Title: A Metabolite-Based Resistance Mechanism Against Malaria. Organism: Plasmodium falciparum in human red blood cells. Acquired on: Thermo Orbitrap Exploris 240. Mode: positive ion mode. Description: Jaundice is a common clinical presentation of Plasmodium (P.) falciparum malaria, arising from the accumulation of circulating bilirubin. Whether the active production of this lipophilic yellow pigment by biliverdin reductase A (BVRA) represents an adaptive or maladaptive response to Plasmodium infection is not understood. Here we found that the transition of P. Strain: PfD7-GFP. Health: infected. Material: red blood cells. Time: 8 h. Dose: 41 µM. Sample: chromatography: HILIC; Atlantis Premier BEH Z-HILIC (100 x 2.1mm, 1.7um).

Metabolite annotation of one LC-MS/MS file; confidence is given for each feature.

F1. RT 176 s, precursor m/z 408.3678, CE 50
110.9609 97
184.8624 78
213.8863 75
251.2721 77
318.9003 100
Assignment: Unassigned.

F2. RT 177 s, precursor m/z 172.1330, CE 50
55.0543 26 C4H7+
67.0543 100 C5H7+
102.8594 19
109.1015 83 C8H13+ (loss of CH5NO2)
113.9969 19
162.8223 20
Assignment: The ion is C9H18NO2+.

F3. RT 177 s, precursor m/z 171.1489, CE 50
43.0178 24 C2H3O+
46.0651 94 C2H8N+
55.0543 38 C4H7+
57.0700 25 C4H9+
72.0446 100 C3H6NO+ (loss of C6H13N)
83.0858 27 C6H11+ (*C1CCCCC1)
89.0711 48 C3H9N2O+ (loss of C6H10)
171.1499 64 C9H19N2O+ precursor
Assignment: Best structure, with high confidence: 3-Cyclohexyl-1,1-dimethylurea, CN(C)C(=O)NC1CCCCC1 (C9H18N2O, [M+H]+). Class: Organic carbonic acids and derivatives.
Ranked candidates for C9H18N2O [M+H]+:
  3-Cyclohexyl-1,1-dimethylurea, CN(C)C(=O)NC1CCCCC1 91%
  other 9%

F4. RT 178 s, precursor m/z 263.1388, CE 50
58.0651 8 C3H8N+
60.0807 100 C3H10N+
130.0649 83 C9H8N+
132.0443 79 C8H6NO+
148.0759 17 C9H10NO+
158.0601 76 C10H8NO+
176.0704 65 C10H10NO2+ (loss of C4H9NO)
186.0552 22 C11H8NO2+ (loss of C3H11NO)
204.0655 90 C11H10NO3+ (loss of C3H9N)
263.1393 59 C14H19N2O3+ precursor
Assignment: The ion is C14H19N2O3+.

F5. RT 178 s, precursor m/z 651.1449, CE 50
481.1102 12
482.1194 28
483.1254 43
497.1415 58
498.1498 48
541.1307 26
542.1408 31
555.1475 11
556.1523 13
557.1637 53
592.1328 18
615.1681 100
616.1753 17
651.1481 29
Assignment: Not annotated.

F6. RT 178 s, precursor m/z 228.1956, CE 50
55.0543 64 C4H7+
67.0542 75 C5H7+
81.0702 52 C6H9+
83.0854 39 C6H11+
95.0856 100 C7H11+
Assignment: The ion is C13H26NO2+.

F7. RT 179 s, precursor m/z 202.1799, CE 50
57.0697 10 C4H9+
58.0652 3 C3H8N+
62.0600 50 C2H8NO+
81.0699 3 C6H9+
84.0808 6 C5H10N+ tetrahydropyridinium (piperidine type)
85.0647 16 C5H9O+
102.0913 100 C5H12NO+
123.1167 5 C9H15+ (loss of C2H9NO2)
135.1383 2
202.1801 94 C11H24NO2+ precursor
Assignment: [M+H]+, C11H23NO2, CC1(C)CC(O)CC(C)(C)N1CCO, 4-Hydroxy-1-(2-hydroxyethyl)-2,2,6,6-tetramethylpiperidine [level 2]

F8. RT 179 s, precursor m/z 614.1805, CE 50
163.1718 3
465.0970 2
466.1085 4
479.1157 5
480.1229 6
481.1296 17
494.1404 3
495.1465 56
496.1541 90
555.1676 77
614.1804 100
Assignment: No confident match or formula.

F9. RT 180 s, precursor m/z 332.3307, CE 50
58.0650 44 C3H8N+
91.0541 100 C7H7+
240.2686 29 C16H34N+ (loss of C7H8)
332.3309 68 C23H42N+ precursor
Assignment: [M]+ of C23H42N: Benzyl-dimethyl-tetradecylammonium, CCCCCCCCCCCCCC[N+](C)(C)Cc1ccccc1, or an isomer much like it.
Ranked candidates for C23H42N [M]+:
  Benzyl-dimethyl-tetradecylammonium, CCCCCCCCCCCCCC[N+](C)(C)Cc1ccccc1 97%
  other 3%

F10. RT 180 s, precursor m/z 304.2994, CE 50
58.0651 34 C3H8N+
63.9985 1
91.0541 100 C7H7+
134.9574 1
212.2368 20 C14H30N+ (loss of C7H8)
304.2996 44 C21H38N+ precursor
Assignment: [M]+ of C21H38N: Benzododecinium, CCCCCCCCCCCC[N+](C)(C)Cc1ccccc1, or an isomer much like it. Class: Benzene and substituted derivatives.
Ranked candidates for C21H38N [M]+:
  Benzododecinium, CCCCCCCCCCCC[N+](C)(C)Cc1ccccc1 97%
  other 3%

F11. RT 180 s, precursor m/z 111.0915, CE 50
49.9891 3
70.0651 21 C4H8N+ (loss of C2H3N)
76.1093 3
111.0916 100 C6H11N2+ precursor
Assignment: The ion is C6H11N2+.

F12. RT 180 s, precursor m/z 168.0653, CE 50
46.0654 14
51.9004 14
75.9342 13
94.0653 14 C6H8N+ (loss of C2H2O3)
122.0598 21 C7H8NO+ (loss of CH2O2)
150.0546 100 C8H8NO2+ (loss of H2O)
168.0680 37
Assignment: Ion C8H10NO3+, likely [M+H]+ of C8H9NO3; structure open.
Ranked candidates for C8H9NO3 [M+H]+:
  Pyridoxal, Cc1ncc(CO)c(C=O)c1O 15%
  other 85%

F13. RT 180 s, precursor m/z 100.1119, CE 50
55.0543 20 C4H7+ (loss of C2H7N)
83.0856 49 C6H11+ (loss of NH3)
100.1122 100 C6H14N+ precursor
Assignment: The ion is C6H14N+.

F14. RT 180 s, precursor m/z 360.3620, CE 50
58.0650 48 C3H8N+
68.1000 33
76.9513 35
91.0543 100 C7H7+
268.2986 40
360.3639 70 C25H46N+ precursor
Assignment: The ion is C25H46N+. Class: Benzene and substituted derivatives.

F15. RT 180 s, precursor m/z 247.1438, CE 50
60.0807 69 C3H10N+ protonated trimethylamine
91.0540 1 C7H7+
115.0545 2 C9H7+
117.0700 3 C9H9+
118.0650 39 C8H8N+ (*c1c[nH]c2ccccc12)
142.0648 4 C10H8N+
143.0730 5
144.0808 23 C10H10N+
146.0600 95 C9H8NO+
160.0750 1 C10H10NO+ (loss of C4H9NO)
170.0598 8 C11H8NO+ (loss of C3H11NO)
188.0705 100 C11H10NO2+ (loss of C3H9N)
Assignment: C14H18N2O2, seen as [M+H]+. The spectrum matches Hypaphorine, C[N+](C)(C)C(Cc1c[nH]c2ccccc12)C(=O)[O-] (MSI level 2).

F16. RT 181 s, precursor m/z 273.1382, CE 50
68.8845 21
106.0650 27 C7H8N+
167.0733 68 C12H9N+•
180.0812 100 C13H10N+ (loss of C6H7N)
181.0893 29 C13H11N+•
Assignment: The ion is C19H17N2+.
Ranked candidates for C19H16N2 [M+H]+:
  9-(2-pyridin-2-ylethyl)carbazole, c1ccc(CCn2c3ccccc3c3ccccc32)nc1 8%
  9-(2-pyridin-4-ylethyl)carbazole, c1ccc2c(c1)c1ccccc1n2CCc1ccncc1 6%
  other 86%

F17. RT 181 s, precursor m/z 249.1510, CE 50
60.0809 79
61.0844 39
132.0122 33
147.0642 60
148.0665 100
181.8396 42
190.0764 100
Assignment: Unassigned.

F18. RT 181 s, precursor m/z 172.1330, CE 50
42.9901 19
55.0543 23 C4H7+
67.0542 100 C5H7+
109.1015 72 C8H13+ (loss of CH5NO2)
Assignment: The ion is C9H18NO2+.

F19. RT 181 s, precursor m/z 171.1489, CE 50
46.0652 100 C2H8N+
55.0544 47 C4H7+
57.0699 24 C4H9+
72.0446 99 C3H6NO+ (loss of C6H13N)
83.0855 51 C6H11+ (*C1CCCCC1)
89.0713 81 C3H9N2O+ (loss of C6H10)
100.1133 22
171.1509 42 C9H19N2O+ precursor
Assignment: Best structure, with high confidence: 3-Cyclohexyl-1,1-dimethylurea, CN(C)C(=O)NC1CCCCC1 (C9H18N2O, [M+H]+). Class: Organic carbonic acids and derivatives.
Ranked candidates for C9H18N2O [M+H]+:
  3-Cyclohexyl-1,1-dimethylurea, CN(C)C(=O)NC1CCCCC1 92%
  other 8%

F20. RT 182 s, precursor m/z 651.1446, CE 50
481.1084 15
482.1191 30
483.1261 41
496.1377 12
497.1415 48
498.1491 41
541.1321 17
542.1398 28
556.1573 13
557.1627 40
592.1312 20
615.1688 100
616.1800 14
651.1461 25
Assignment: Not annotated.

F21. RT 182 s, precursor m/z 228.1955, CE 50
54.8930 25
57.0697 26 C4H9+
67.0543 48 C5H7+
81.0699 36 C6H9+
95.0857 100 C7H11+
Assignment: The ion is C13H26NO2+.

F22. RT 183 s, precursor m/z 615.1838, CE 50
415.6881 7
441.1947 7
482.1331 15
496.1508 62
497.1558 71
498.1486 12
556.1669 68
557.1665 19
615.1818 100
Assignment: Unassigned.

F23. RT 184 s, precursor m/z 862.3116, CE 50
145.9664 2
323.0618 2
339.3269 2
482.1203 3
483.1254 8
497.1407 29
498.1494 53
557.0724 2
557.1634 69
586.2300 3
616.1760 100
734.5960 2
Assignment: Not annotated.

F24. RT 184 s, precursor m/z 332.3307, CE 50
58.0651 38 C3H8N+
91.0542 100 C7H7+
240.2687 23 C16H34N+ (loss of C7H8)
240.2999 1
332.3309 61 C23H42N+ precursor
Assignment: [M]+ of C23H42N: Benzyl-dimethyl-tetradecylammonium, CCCCCCCCCCCCCC[N+](C)(C)Cc1ccccc1, or an isomer much like it. Class: Benzene and substituted derivatives.
Ranked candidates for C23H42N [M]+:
  Benzyl-dimethyl-tetradecylammonium, CCCCCCCCCCCCCC[N+](C)(C)Cc1ccccc1 97%
  other 3%

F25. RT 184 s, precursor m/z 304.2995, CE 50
58.0651 39 C3H8N+
75.0549 2
91.0542 100 C7H7+
212.2374 26 C14H30N+ (loss of C7H8)
234.2734 1
292.8775 2
304.2998 55 C21H38N+ precursor
Assignment: The ion is C21H38N+.

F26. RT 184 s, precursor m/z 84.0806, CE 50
42.0338 100 C2H4N+ (loss of C3H6)
43.0372 17
84.0810 13 C5H10N+ precursor
Assignment: The ion is C5H10N+. May be an in-source fragment.

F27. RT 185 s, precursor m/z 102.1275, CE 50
56.0495 6
58.0651 5 C3H8N+ (loss of C3H8)
74.0965 14 C4H12N+ (loss of C2H4)
102.1276 100 C6H16N+ precursor
Assignment: Ion C6H16N+, likely [M+H]+ of C6H15N; structure open. Class: Organonitrogen compounds.
Ranked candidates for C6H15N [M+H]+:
  Triethylamine, CCN(CC)CC 45%
  other 55%

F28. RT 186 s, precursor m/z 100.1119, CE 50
54.9112 16
55.0543 47 C4H7+ (loss of C2H7N)
56.9722 17
83.0858 44 C6H11+ (loss of NH3)
98.0174 16
100.1119 100 C6H14N+ precursor
Assignment: The ion is C6H14N+.

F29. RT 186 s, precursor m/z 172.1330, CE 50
49.0231 21
55.0542 31 C4H7+
67.0542 93 C5H7+
109.1012 100 C8H13+ (loss of CH5NO2)
Assignment: The ion is C9H18NO2+.

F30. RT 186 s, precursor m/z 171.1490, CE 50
46.0652 100 C2H8N+
55.0540 45 C4H7+
72.0445 96 C3H6NO+ (loss of C6H13N)
89.0711 70 C3H9N2O+ (loss of C6H10)
171.1506 46 C9H19N2O+ precursor
Assignment: Ion C9H19N2O+, likely [M+H]+ of C9H18N2O; structure open. Class: Organic carbonic acids and derivatives.
Ranked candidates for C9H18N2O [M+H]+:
  3-Cyclohexyl-1,1-dimethylurea, CN(C)C(=O)NC1CCCCC1 19%
  other 81%

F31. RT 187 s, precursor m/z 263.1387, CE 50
58.0653 5 C3H8N+
60.0807 85 C3H10N+
120.0812 5 C8H10N+
126.8905 4
130.0650 85 C9H8N+
132.0445 62 C8H6NO+
148.0754 21 C9H10NO+
158.0598 72 C10H8NO+
176.0705 56 C10H10NO2+ (loss of C4H9NO)
180.9749 4
186.0550 18 C11H8NO2+ (loss of C3H11NO)
204.0654 100 C11H10NO3+ (loss of C3H9N)
263.1386 51 C14H19N2O3+ precursor
Assignment: The ion is C14H19N2O3+.

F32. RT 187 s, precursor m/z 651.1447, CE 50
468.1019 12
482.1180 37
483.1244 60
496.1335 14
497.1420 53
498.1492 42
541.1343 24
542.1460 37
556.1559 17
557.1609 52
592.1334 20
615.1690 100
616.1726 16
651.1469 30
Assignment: Not annotated.

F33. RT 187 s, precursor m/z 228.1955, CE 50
57.0696 54 C4H9+
58.0066 56
60.0807 59 C3H10N+
63.0324 59
67.0541 62 C5H7+
81.0701 64 C6H9+
86.0683 54
95.0857 97 C7H11+
109.1018 100 C8H13+
221.8522 47
Assignment: The ion is C13H26NO2+.
